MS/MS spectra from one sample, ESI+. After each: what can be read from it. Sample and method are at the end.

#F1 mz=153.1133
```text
	[83.0609:7] <C4H7N2+ (loss of C3H6N2)>
	[85.0766:13] <C4H9N2+ (loss of C3H4N2)>
	[89.0025:3]
	[95.0608:21] <C5H7N2+ (loss of C2H6N2)>
	[96.0812:3]
	[97.0764:10] <C5H9N2+ (loss of C2H4N2)>
	[109.0764:12] <C6H9N2+ (loss of CH4N2)>
	[110.0717:25] <C5H8N3+ (loss of C2H5N)>
	[111.0801:22]
	[111.0919:41] <C6H11N2+ (loss of CH2N2)>
	[112.0358:4]
	[112.0873:100] <C5H10N3+ (loss of C2H3N)>
	[113.0711:3]
	[113.0907:4]
	[114.1029:6] <C5H12N3+ (loss of C2HN)>
	[126.1027:3]
	[135.0917:3]
	[136.0869:32] <C7H10N3+ (loss of NH3)>
	[137.1071:5]
	[138.1024:4]
	[153.1133:56] <precursor>
```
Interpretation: Composition C7H13N4+; not identified further. It comes off at 6.5 min.

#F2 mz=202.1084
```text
	[79.0296:5] <C4H3N2+ (loss of C6H9N3)>
	[93.0452:7] <C5H5N2+ (loss of C5H7N3)>
	[95.0609:5] <C5H7N2+ (loss of C5H5N3)>
	[107.0608:3]
	[119.0607:3]
	[120.0559:15] <C6H6N3+ (loss of C4H6N2)>
	[121.0644:5]
	[122.0716:5] <C6H8N3+ (loss of C4H4N2)>
	[134.0714:8] <C7H8N3+ (loss of C3H4N2)>
	[135.0666:6]
	[136.0870:6] <C7H10N3+ (loss of C3H2N2)>
	[160.0872:3]
	[161.0822:100] <C8H9N4+ (loss of C2H3N)>
	[162.0765:3]
	[162.0875:11]
	[163.0975:6] <C8H11N4+ (loss of C2HN)>
	[175.0978:6] <C9H11N4+ (loss of HCN)>
	[179.0927:11]
	[202.1086:30] <precursor>
```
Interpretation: Composition C10H12N5+; not identified further. It comes off at 6.4 min.

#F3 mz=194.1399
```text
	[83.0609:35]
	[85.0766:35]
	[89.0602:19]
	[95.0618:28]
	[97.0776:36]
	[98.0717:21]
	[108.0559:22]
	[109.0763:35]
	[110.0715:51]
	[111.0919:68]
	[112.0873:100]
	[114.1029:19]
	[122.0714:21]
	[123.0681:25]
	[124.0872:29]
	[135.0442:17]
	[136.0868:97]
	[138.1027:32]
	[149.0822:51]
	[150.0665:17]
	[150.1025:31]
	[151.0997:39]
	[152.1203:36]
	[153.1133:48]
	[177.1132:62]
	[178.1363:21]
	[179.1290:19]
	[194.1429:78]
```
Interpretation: No annotation. It comes off at 6.7 min.

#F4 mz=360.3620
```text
	[91.0547:12] <C7H7+>
	[119.0857:100] <C9H11+>
	[120.0890:13]
	[163.0773:6]
	[240.2683:15] <C16H34N+ (loss of C9H12)>
	[241.2753:3]
	[268.3004:5] <C18H38N+ (loss of C7H8)>
	[360.3623:65] <precursor>
```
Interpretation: Composition C25H46N+; not identified further. Likely class: Benzene and substituted derivatives. It comes off at 7.2 min.

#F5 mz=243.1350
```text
	[95.0618:11]
	[97.0774:7]
	[109.0775:10]
	[110.0717:13] <C5H8N3+ (loss of C7H7N3)>
	[111.0806:6]
	[112.0886:7]
	[120.0559:14] <C6H6N3+ (loss of C6H9N3)>
	[122.0717:12] <C6H8N3+ (loss of C6H7N3)>
	[134.0715:13] <C7H8N3+ (loss of C5H7N3)>
	[135.0683:11]
	[136.0887:12]
	[137.0835:7]
	[149.0840:7]
	[160.0886:6]
	[161.0821:75] <C8H9N4+ (loss of C4H6N2)>
	[162.0793:8]
	[162.0906:8]
	[163.0999:11]
	[175.1004:10]
	[179.0952:22]
	[180.1760:7]
	[201.1158:9]
	[202.1086:100] <C10H12N5+ (loss of C2H3N)>
	[203.1182:11]
	[216.1275:8]
	[220.1192:53]
	[226.1801:28]
	[243.1359:38] <precursor>
```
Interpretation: Composition C12H15N6+; not identified further. Another ion of the same compound would help confirm this. It comes off at 6.6 min.

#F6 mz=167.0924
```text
	[109.0763:6] <C6H9N2+ (loss of CH2N2O)>
	[111.0920:4]
	[122.0714:4] <C6H8N3+ (loss of CH3NO)>
	[124.0871:21] <C6H10N3+ (loss of HNCO)>
	[125.0823:100] <C5H9N4+ (loss of C2H2O)>
	[126.0856:6]
	[126.1023:3]
	[150.1024:8]
	[167.0922:14] <precursor>
```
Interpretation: Ion C7H11N4O+, likely [M+H]+ of C7H10N4O; structure open. Likely class: Organonitrogen compounds. It comes off at 7.2 min.
Chance of each structure for C7H10N4O [M+H]+: CC(=O)Nc1nc(C)nc(C)n1 (in silico) (0.06); CC(=O)Nc1nnc(C)c(C)n1 (in silico) (0.05); N-[6-(methylamino)pyrimidin-4-yl]acetamide, CNc1cc(NC(C)=O)ncn1 (0.04); not listed (0.85)

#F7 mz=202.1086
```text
	[79.0296:5] <C4H3N2+ (loss of C6H9N3)>
	[81.0453:4]
	[83.0609:3]
	[93.0452:6] <C5H5N2+ (loss of C5H7N3)>
	[95.0608:6] <C5H7N2+ (loss of C5H5N3)>
	[107.0605:3]
	[110.0716:3]
	[119.0605:3]
	[120.0558:19] <C6H6N3+ (loss of C4H6N2)>
	[121.0641:6]
	[122.0716:7] <C6H8N3+ (loss of C4H4N2)>
	[134.0713:10] <C7H8N3+ (loss of C3H4N2)>
	[135.0665:7]
	[136.0869:7] <C7H10N3+ (loss of C3H2N2)>
	[137.0823:3]
	[160.0869:4] <C9H10N3+ (loss of CH2N2)>
	[161.0821:100] <C8H9N4+ (loss of C2H3N)>
	[162.0770:4]
	[162.0879:11]
	[162.1029:4]
	[163.0978:8] <C8H11N4+ (loss of C2HN)>
	[175.0978:8] <C9H11N4+ (loss of HCN)>
	[179.0927:11]
	[187.0979:3]
	[202.1086:34] <precursor>
```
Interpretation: Composition C10H12N5+; not identified further. It comes off at 6.8 min.

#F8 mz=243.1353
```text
	[95.0618:9]
	[110.0717:12] <C5H8N3+ (loss of C7H7N3)>
	[120.0563:12] <C6H6N3+ (loss of C6H9N3)>
	[122.0728:10]
	[134.0713:15] <C7H8N3+ (loss of C5H7N3)>
	[135.0681:8]
	[136.0871:12] <C7H10N3+ (loss of C5H5N3)>
	[137.0840:9]
	[148.0885:7]
	[149.0839:8]
	[151.0988:6] <C7H11N4+ (loss of C5H4N2)>
	[160.0888:8]
	[161.0820:81] <C8H9N4+ (loss of C4H6N2)>
	[162.0784:6] <C7H8N5+ (loss of C5H7N)>
	[162.0895:9]
	[162.1041:6]
	[163.0979:13] <C8H11N4+ (loss of C4H4N2)>
	[175.0979:13] <C9H11N4+ (loss of C3H4N2)>
	[179.0925:20]
	[189.1149:4]
	[201.1165:8]
	[202.1086:100] <C10H12N5+ (loss of C2H3N)>
	[203.1160:15] <C10H13N5+•>
	[204.1267:11]
	[216.1270:4]
	[220.1190:52]
	[226.1803:15]
	[243.1353:47] <precursor>
```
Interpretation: Composition C12H15N6+; not identified further. Another ion of the same compound would help confirm this. It comes off at 7.0 min.

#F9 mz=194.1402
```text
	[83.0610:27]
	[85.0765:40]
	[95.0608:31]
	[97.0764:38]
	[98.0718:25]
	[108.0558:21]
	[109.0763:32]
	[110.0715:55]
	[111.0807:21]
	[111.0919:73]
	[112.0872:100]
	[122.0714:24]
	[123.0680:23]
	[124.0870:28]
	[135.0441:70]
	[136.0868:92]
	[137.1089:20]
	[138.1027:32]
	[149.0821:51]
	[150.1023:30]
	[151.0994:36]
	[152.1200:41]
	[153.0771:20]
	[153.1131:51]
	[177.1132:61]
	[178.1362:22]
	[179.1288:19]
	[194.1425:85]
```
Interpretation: No annotation. It comes off at 7.1 min.

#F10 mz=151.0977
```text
	[82.0657:4] <C5H8N+ (loss of C2H3N3)>
	[83.0609:11] <C4H7N2+ (loss of C3H4N2)>
	[84.0561:5] <C3H6N3+ (loss of C4H5N)>
	[85.0765:6] <C4H9N2+ (loss of C3H2N2)>
	[87.0046:3]
	[88.0047:7]
	[93.0452:4]
	[94.0655:3]
	[95.0608:9] <C5H7N2+ (loss of C2H4N2)>
	[97.0099:3]
	[97.0764:9] <C5H9N2+ (loss of C2H2N2)>
	[107.0607:5] <C6H7N2+ (loss of CH4N2)>
	[109.0764:20] <C6H9N2+ (loss of CH2N2)>
	[110.0716:61] <C5H8N3+ (loss of C2H3N)>
	[111.0795:100]
	[111.0911:17] <C6H11N2+ (loss of CN2)>
	[112.0876:26] <C5H10N3+ (loss of C2HN)>
	[122.0714:7] <C6H8N3+ (loss of CH3N)>
	[124.0871:17] <C6H10N3+ (loss of HCN)>
	[134.0713:12] <C7H8N3+ (loss of NH3)>
	[135.0916:7]
	[136.0868:10]
	[151.0977:91] <precursor>
```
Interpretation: Composition C7H11N4+; not identified further. It comes off at 6.7 min.

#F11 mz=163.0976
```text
	[80.0375:5]
	[81.0453:35] <C4H5N2+ (loss of C4H6N2)>
	[82.0531:30]
	[83.0609:13] <C4H7N2+ (loss of C4H4N2)>
	[95.0608:17] <C5H7N2+ (loss of C3H4N2)>
	[97.0764:12] <C5H9N2+ (loss of C3H2N2)>
	[98.0717:5] <C4H8N3+ (loss of C4H3N)>
	[105.0338:15]
	[107.0607:5] <C6H7N2+ (loss of C2H4N2)>
	[109.0762:4] <C6H9N2+ (loss of C2H2N2)>
	[110.0716:4] <C5H8N3+ (loss of C3H3N)>
	[111.0920:3]
	[113.9639:5]
	[120.0560:5] <C6H6N3+ (loss of C2H5N)>
	[121.0636:7]
	[121.0762:9] <C7H9N2+ (loss of CH2N2)>
	[122.0715:98] <C6H8N3+ (loss of C2H3N)>
	[123.0667:7]
	[123.0792:33]
	[123.0916:5]
	[124.0869:11] <C6H10N3+ (loss of C2HN)>
	[136.0869:38] <C7H10N3+ (loss of HCN)>
	[138.1023:4]
	[140.0818:11]
	[146.0712:6] <C8H8N3+ (loss of NH3)>
	[148.0867:8]
	[163.0977:100] <precursor>
```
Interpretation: Composition C8H11N4+; not identified further. It comes off at 6.7 min.

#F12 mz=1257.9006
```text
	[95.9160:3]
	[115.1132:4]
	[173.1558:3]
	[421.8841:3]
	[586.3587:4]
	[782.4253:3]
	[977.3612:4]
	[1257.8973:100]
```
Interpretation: Unassigned. It comes off at 6.7 min.

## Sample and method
Source given for the study: environmental samples
MS platform: Q-Exactive
Preparation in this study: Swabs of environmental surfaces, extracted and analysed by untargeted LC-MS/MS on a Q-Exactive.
Setting: human habitat
Material: environmental swab
Study: MS Human Habitat Group 2
Tags: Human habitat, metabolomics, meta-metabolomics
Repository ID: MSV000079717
